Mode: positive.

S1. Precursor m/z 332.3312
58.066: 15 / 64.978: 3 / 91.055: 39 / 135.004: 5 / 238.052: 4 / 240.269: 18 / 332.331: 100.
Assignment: [M]+ of C23H42N: Benzyl-dimethyl-tetradecylammonium, CCCCCCCCCCCCCC[N+](C)(C)Cc1ccccc1, or an isomer much like it. Estimated probability 0.95. Elutes at 6.9 min.
Annotated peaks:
58.066: C3H8N+
91.055: C7H7+
240.269: C16H34N+
332.331: precursor
Candidates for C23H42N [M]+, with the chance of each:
Benzyl-dimethyl-tetradecylammonium, CCCCCCCCCCCCCC[N+](C)(C)Cc1ccccc1 (95%)
not listed (5%)

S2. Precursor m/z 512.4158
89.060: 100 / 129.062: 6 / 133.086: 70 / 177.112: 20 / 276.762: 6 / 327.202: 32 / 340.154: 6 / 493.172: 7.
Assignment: C26H58NO8+; most likely C26H54O8 as [M+NH4]+. No structure assigned. Estimated probability 0.96. Elutes at 7.0 min.
Annotated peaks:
89.060: C4H9O2+
133.086: C6H13O3+
177.112: C8H17O4+
327.202: C14H31O8+
Candidates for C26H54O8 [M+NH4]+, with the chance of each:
Dodecylheptaglycol, CCCCCCCCCCCCOCCOCCOCCOCCOCCOCCOCCO (30%)
CCCCCCCCCCC(C)OCCOCCOCCOCCOCCOCCOCCO (in silico) (5%)
not listed (65%)

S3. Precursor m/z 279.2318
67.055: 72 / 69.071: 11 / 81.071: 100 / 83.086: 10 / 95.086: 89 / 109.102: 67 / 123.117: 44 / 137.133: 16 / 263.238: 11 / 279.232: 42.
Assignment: The ion is C18H31O2+. Likely class: Fatty Acyls. Estimated probability 1.00. Elutes at 7.5 min.
Annotated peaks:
67.055: C5H7+
69.071: C5H9+
81.071: C6H9+
83.086: C6H11+
95.086: C7H11+
109.102: C8H13+
123.117: C9H15+
137.133: C10H17+
279.232: precursor

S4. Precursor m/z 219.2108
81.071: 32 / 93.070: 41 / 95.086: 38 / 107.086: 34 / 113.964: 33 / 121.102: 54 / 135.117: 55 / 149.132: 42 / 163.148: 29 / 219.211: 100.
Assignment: The ion is C16H27+. Estimated probability 1.00. Elutes at 7.7 min.
Annotated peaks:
81.071: C6H9+
93.070: C7H9+
95.086: C7H11+
107.086: C8H11+
121.102: C9H13+
135.117: C10H15+
149.132: C11H17+
163.148: C12H19+
219.211: precursor

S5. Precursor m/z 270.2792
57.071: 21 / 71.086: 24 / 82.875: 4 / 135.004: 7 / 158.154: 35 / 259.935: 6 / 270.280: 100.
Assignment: C17H36NO+; most likely C17H35NO as [M+H]+. No structure assigned. Estimated probability 0.96. Elutes at 7.8 min.
Annotated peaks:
57.071: C4H9+
71.086: C5H11+
158.154: C9H20NO+
270.280: precursor
Candidates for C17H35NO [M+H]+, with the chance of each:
N,N-bis(2-ethylhexyl)formamide, CCCCC(CC)CN(C=O)CC(CC)CCCC (24%)
N-octylnonanamide, CCCCCCCCNC(=O)CCCCCCCC (6%)
N,N-dioctylformamide, CCCCCCCCN(C=O)CCCCCCCC (4%)
not listed (66%)

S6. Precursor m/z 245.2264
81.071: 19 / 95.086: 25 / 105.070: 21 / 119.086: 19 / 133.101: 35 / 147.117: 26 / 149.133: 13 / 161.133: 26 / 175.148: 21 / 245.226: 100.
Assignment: The ion is C18H29+. Estimated probability 1.00. Elutes at 7.9 min.
Annotated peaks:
81.071: C6H9+
95.086: C7H11+
105.070: C8H9+
119.086: C9H11+
133.101: C10H13+
147.117: C11H15+
149.133: C11H17+
161.133: C12H17+
175.148: C13H19+
245.226: precursor

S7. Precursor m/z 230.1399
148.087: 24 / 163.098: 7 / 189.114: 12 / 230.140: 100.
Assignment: The ion is C12H16N5+. Estimated probability 0.99. Elutes at 9.1 min.
Annotated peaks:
148.087: C8H10N3+
163.098: C8H11N4+
189.114: C10H13N4+
230.140: precursor

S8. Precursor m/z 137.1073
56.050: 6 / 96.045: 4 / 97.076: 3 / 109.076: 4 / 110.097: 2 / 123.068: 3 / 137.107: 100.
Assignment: The ion is C8H13N2+. Estimated probability 0.99. Elutes at 11.7 min.
Annotated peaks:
56.050: C3H6N+
97.076: C5H9N2+
109.076: C6H9N2+
110.097: C7H12N+
137.107: precursor

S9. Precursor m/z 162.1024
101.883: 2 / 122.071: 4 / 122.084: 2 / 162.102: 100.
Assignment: C9H12N3+; most likely C9H11N3 as [M+H]+. No structure assigned. Estimated probability 0.95. Elutes at 11.8 min.
Annotated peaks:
122.071: C6H8N3+
122.084: C7H10N2+•
162.102: precursor

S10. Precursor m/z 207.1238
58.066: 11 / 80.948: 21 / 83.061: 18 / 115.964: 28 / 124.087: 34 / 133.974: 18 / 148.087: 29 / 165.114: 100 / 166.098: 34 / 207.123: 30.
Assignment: The ion is C10H15N4O+. Estimated probability 0.95. Elutes at 11.8 min.
Annotated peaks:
58.066: C3H8N+
83.061: C4H7N2+
124.087: C6H10N3+
148.087: C8H10N3+
165.114: C8H13N4+
166.098: C8H12N3O+
207.123: precursor

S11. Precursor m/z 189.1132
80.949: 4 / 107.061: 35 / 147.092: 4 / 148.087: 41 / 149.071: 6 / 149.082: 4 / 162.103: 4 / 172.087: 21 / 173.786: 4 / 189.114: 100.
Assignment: The ion is C10H13N4+. Estimated probability 0.99. Elutes at 11.8 min.
Annotated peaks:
107.061: C6H7N2+
147.092: C9H11N2+
148.087: C8H10N3+
149.082: C7H9N4+
162.103: C9H12N3+
172.087: C10H10N3+
189.114: precursor

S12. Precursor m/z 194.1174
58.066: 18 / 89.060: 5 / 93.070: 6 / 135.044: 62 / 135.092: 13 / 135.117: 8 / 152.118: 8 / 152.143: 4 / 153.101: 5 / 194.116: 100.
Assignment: The ion is C11H16NO2+. Estimated probability 1.00. Elutes at 11.8 min.
Annotated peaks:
58.066: C3H8N+
93.070: C7H9+
135.044: C8H7O2+
135.117: C10H15+
194.116: precursor
Candidates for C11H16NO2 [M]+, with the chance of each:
(4-carboxyphenyl)methyl-trimethylazanium, C[N+](C)(C)Cc1ccc(C(=O)O)cc1 (38%)
not listed (62%)

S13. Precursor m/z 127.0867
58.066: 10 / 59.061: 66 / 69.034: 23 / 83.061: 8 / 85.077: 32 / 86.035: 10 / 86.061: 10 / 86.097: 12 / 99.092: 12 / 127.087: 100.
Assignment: C6H11N2O+; most likely C6H10N2O as [M+H]+. No structure assigned. Estimated probability 0.91. Elutes at 11.8 min.
Annotated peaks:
58.066: C3H8N+
59.061: C2H7N2+
69.034: C4H5O+
83.061: C4H7N2+
85.077: C4H9N2+
86.061: C4H8NO+
99.092: C5H11N2+
127.087: precursor
Candidates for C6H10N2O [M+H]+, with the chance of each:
2,4-dimethyl-4,5-dihydro-1H-pyrimidin-6-one, CC1=NC(C)CC(=O)N1 (45%)
2-methyl-1,4,5,6-tetrahydro-1,3-diazepin-7-one, CC1=NCCCC(=O)N1 (6%)
not listed (49%)

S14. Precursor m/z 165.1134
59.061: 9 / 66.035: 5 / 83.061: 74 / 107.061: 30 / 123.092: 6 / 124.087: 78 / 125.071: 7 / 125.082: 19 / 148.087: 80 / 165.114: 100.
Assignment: The ion is C8H13N4+. Estimated probability 1.00. Elutes at 11.8 min.
Annotated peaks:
59.061: C2H7N2+
66.035: C4H4N+
83.061: C4H7N2+
107.061: C6H7N2+
123.092: C7H11N2+
124.087: C6H10N3+
125.082: C5H9N4+
148.087: C8H10N3+
165.114: precursor

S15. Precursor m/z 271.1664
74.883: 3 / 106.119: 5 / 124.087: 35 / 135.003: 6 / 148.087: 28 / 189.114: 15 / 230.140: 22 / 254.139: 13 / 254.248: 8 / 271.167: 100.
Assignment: Ion formula probably C14H19N6+. Estimated probability 0.58. Elutes at 11.8 min.
Annotated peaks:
124.087: C6H10N3+
148.087: C8H10N3+
189.114: C10H13N4+
230.140: C12H16N5+
271.167: precursor

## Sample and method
Sample origin: Rattus norvegicus
Instrument: Q Exactive
Study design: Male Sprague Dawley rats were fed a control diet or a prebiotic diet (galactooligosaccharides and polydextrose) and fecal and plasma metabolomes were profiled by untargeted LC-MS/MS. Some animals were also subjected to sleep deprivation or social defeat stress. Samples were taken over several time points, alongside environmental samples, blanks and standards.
Treatment: control diet
Method: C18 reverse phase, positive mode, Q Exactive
Material: blood plasma
Strain: Sprague Dawley
Extract: methanol-water methanol-water (4:1)
Sleep: sleep deprivation
Time: time point 4
Latitude and longitude as deposited: 42.06 N, 87.67 W
Title: ONR Primary - Stool and Plasma
Accession: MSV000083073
